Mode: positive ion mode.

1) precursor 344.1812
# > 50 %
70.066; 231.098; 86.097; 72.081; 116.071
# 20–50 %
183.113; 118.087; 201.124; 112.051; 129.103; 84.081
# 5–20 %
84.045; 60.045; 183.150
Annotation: Likely formula C15H25N3O6 ([M+H]+, ion C15H26N3O6+). Estimated probability 0.95. Retention 56 s.
Assigned peaks: 60.045 = C2H6NO+; 70.066 = C4H8N+; 72.081 = C4H10N+; 84.045 = C4H6NO+; 84.081 = C5H10N+; 86.097 = C5H12N+; 112.051 = C4H6N3O+; 116.071 = C5H10NO2+; 118.087 = C5H12NO2+; 129.103 = C6H13N2O+; 183.113 = C9H15N2O2+ (loss of C6H11NO4); 183.150 = C10H19N2O+ (loss of C5H7NO5); 201.124 = C9H17N2O3+ (loss of C6H9NO3); 231.098 = C9H15N2O5+ (loss of C6H11NO)

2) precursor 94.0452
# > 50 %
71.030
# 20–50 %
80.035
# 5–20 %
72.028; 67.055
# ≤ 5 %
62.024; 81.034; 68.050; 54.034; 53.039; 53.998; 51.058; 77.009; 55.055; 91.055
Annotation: Not annotated. Retention 111 s.

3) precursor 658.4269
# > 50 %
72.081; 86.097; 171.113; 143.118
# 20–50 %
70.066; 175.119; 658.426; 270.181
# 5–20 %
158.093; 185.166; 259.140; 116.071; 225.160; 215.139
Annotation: Ion formula C29H56N9O8+; adduct and structure open. Estimated probability 0.99. Retention 121 s.
Assigned peaks: 70.066 = C4H8N+; 72.081 = C4H10N+; 86.097 = C5H12N+; 116.071 = C5H10NO2+; 143.118 = C7H15N2O+; 158.093 = C6H12N3O2+; 171.113 = C8H15N2O2+; 175.119 = C6H15N4O2+; 185.166 = C10H21N2O+; 215.139 = C10H19N2O3+; 225.160 = C12H21N2O2+; 259.140 = C10H19N4O4+; 270.181 = C13H24N3O3+; 658.426 = C29H56N9O8+ precursor

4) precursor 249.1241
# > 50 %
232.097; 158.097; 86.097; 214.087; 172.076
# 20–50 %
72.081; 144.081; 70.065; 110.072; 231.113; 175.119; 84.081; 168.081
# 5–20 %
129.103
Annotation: Ion formula C13H17N2O3+; adduct and structure open. Estimated probability 0.94. Retention 75 s.
Candidates for C13H16N2O3 [M+H]+, with the chance of each: 2-amino-3-[2-(2-hydroxyethyl)-1H-indol-3-yl]propanoic acid, NC(Cc1c(CCO)[nH]c2ccccc12)C(=O)O (0.20); something else (0.80)
Assigned peaks: 70.065 = C4H8N+ (loss of C9H9NO3); 72.081 = C4H10N+ (loss of C9H7NO3); 84.081 = C5H10N+ (loss of C8H7NO3); 86.097 = C5H12N+ (loss of C8H5NO3); 129.103 = C6H13N2O+ (loss of C7H4O2); 144.081 = C10H10N+ (loss of C3H7NO3); 158.097 = C11H12N+ (loss of C2H5NO3); 168.081 = C12H10N+ (loss of CH7NO3); 172.076 = C11H10NO+ (loss of C2H7NO2); 214.087 = C13H12NO2+ (loss of H2O + NH3); 231.113 = C13H15N2O2+ (loss of H2O); 232.097 = C13H14NO3+ (loss of NH3)

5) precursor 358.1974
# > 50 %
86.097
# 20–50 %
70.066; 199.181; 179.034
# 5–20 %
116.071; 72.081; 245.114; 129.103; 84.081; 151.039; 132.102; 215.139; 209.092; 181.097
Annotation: Likely formula C16H27N3O6 ([M+H]+, ion C16H28N3O6+). Class: Carboxylic acids and derivatives. Estimated probability 0.96. Retention 69 s.
Candidates for C16H27N3O6 [M+H]+, with the chance of each: Pro-Glu-Ile, CCC(C)C(NC(=O)C(CCC(=O)O)NC(=O)C1CCCN1)C(=O)O (0.12); Glu-Ile-Pro, CCC(C)C(NC(=O)C(N)CCC(=O)O)C(=O)N1CCCC1C(=O)O (0.03); something else (0.85)
Assigned peaks: 70.066 = C4H8N+; 72.081 = C4H10N+; 84.081 = C5H10N+; 86.097 = C5H12N+; 116.071 = C5H10NO2+; 129.103 = C6H13N2O+; 132.102 = C6H14NO2+; 151.039 = C8H7O3+; 179.034 = C9H7O4+ (loss of C7H21N3O2); 181.097 = C9H13N2O2+ (loss of C7H15NO4); 199.181 = C11H23N2O+ (loss of C5H5NO5); 209.092 = C10H13N2O3+ (loss of C6H15NO3); 215.139 = C10H19N2O3+ (loss of C6H9NO3); 245.114 = C10H17N2O5+ (loss of C6H11NO)

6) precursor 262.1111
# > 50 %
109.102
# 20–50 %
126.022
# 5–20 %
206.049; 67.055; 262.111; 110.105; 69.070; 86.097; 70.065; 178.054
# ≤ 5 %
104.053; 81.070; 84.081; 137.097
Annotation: Likely formula C11H19NO4S ([M+H]+, ion C11H20NO4S+). Estimated probability 0.70. Retention 91 s.
Assigned peaks: 67.055 = C5H7+ (loss of C6H13NO4S); 69.070 = C5H9+ (loss of C6H11NO4S); 70.065 = C4H8N+ (loss of C7H12O4S); 81.070 = C6H9+ (loss of C5H11NO4S); 86.097 = C5H12N+ (loss of C6H8O4S); 104.053 = C4H10NS+ (loss of C7H10O4); 109.102 = C8H13+ (loss of C3H7NO4S); 126.022 = C2H8NO3S+ (loss of C9H12O); 178.054 = C6H12NO3S+ (loss of C5H8O); 206.049 = C7H12NO4S+ (loss of C4H8); 262.111 = C11H20NO4S+ precursor

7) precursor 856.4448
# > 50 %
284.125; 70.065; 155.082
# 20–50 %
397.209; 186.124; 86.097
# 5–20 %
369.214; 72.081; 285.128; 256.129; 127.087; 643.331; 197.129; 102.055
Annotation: Likely formula C37H61N9O14 ([M+H]+, ion C37H62N9O14+). Class: Carboxylic acids and derivatives. Estimated probability 0.97. Retention 133 s.
Assigned peaks: 70.065 = C4H8N+; 72.081 = C4H10N+; 86.097 = C5H12N+; 102.055 = C4H8NO2+; 127.087 = C6H11N2O+; 155.082 = C7H11N2O2+; 186.124 = C8H16N3O2+; 197.129 = C10H17N2O2+; 256.129 = C11H18N3O4+; 284.125 = C12H18N3O5+; 643.331 = C28H47N6O11+

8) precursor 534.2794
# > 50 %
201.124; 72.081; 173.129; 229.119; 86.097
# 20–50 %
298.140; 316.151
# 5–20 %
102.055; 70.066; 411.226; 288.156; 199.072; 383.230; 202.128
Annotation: Likely formula C22H39N5O10 ([M+H]+, ion C22H40N5O10+). Estimated probability 0.99. Retention 76 s.
Candidates for C22H39N5O10 [M+H]+, with the chance of each: CC(C)CC(NC(=O)C(CO)NC(=O)C(CCC(=O)O)NC(=O)C(N)C(C)C)C(=O)NC(CO)C(=O)O (in silico) (0.06); CCC(C)C(NC(=O)C(CO)NC(=O)C(CCC(=O)O)NC(=O)C(N)C(C)C)C(=O)NC(CO)C(=O)O (in silico) (0.04); something else (0.90)
Assigned peaks: 70.066 = C4H8N+; 72.081 = C4H10N+; 86.097 = C5H12N+; 102.055 = C4H8NO2+; 173.129 = C8H17N2O2+; 199.072 = C8H11N2O4+; 201.124 = C9H17N2O3+; 229.119 = C10H17N2O4+; 288.156 = C12H22N3O5+; 298.140 = C13H20N3O5+; 316.151 = C13H22N3O6+; 411.226 = C19H31N4O6+ (loss of C3H9NO4)

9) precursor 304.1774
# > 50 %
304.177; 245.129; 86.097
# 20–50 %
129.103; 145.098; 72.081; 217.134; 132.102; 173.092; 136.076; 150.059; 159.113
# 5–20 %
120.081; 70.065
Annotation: Best ion formula, uncertain: C15H22N5O2+. Estimated probability 0.71. Retention 59 s.
Assigned peaks: 70.065 = C4H8N+; 72.081 = C4H10N+; 86.097 = C5H12N+; 120.081 = C8H10N+ (loss of C7H12N4O2); 129.103 = C6H13N2O+ (loss of C9H9N3O); 132.102 = C6H14NO2+ (loss of C9H8N4); 136.076 = C8H10NO+ (loss of C7H12N4O); 145.098 = C6H13N2O2+ (loss of C9H9N3); 159.113 = C7H15N2O2+ (loss of C8H7N3); 217.134 = C13H17N2O+ (loss of C2H5N3O); 245.129 = C14H17N2O2+ (loss of CH5N3); 304.177 = C15H22N5O2+ precursor

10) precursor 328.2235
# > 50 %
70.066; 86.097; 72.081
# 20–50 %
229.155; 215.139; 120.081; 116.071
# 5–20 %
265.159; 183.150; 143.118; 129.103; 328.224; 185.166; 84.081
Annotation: Likely formula C16H29N3O4 ([M+H]+, ion C16H30N3O4+). Estimated probability 0.96. Retention 110 s.
Assigned peaks: 70.066 = C4H8N+; 72.081 = C4H10N+; 84.081 = C5H10N+; 86.097 = C5H12N+; 116.071 = C5H10NO2+; 120.081 = C8H10N+; 129.103 = C6H13N2O+ (loss of C10H17NO3); 143.118 = C7H15N2O+ (loss of C9H15NO3); 183.150 = C10H19N2O+ (loss of C6H11NO3); 185.166 = C10H21N2O+ (loss of C6H9NO3); 215.139 = C10H19N2O3+ (loss of C6H11NO); 229.155 = C11H21N2O3+ (loss of C5H9NO); 328.224 = C16H30N3O4+ precursor

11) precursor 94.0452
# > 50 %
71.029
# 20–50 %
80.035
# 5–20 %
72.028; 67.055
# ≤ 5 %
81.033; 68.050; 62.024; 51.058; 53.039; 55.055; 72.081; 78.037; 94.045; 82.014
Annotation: Unassigned. Retention 84 s.

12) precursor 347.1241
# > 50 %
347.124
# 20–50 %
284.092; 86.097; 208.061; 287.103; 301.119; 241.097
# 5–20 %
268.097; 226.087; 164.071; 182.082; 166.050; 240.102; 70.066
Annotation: Best ion formula, uncertain: C17H19N2O6+. Estimated probability 0.84. Retention 121 s.
Assigned peaks: 70.066 = C4H8N+; 86.097 = C5H12N+; 164.071 = C9H10NO2+ (loss of C8H9NO4); 166.050 = C8H8NO3+ (loss of C9H11NO3); 182.082 = C9H12NO3+ (loss of C8H7NO3); 208.061 = C10H10NO4+ (loss of C7H9NO2); 226.087 = C14H12NO2+ (loss of C3H7NO4); 240.102 = C15H14NO2+ (loss of C2H5NO4); 241.097 = C14H13N2O2+ (loss of C3H6O4); 268.097 = C16H14NO3+ (loss of CH5NO3); 284.092 = C16H14NO4+ (loss of CH5NO2); 287.103 = C15H15N2O4+ (loss of C2H4O2); 301.119 = C16H17N2O4+ (loss of CH2O2); 347.124 = C17H19N2O6+ precursor

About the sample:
Sample origin: Mus musculus
MS platform: Q-Exactive
Sample: material: feces
Title: assorted dataset
Keywords: hypoxia atherosclerosis sleep apnea
MassIVE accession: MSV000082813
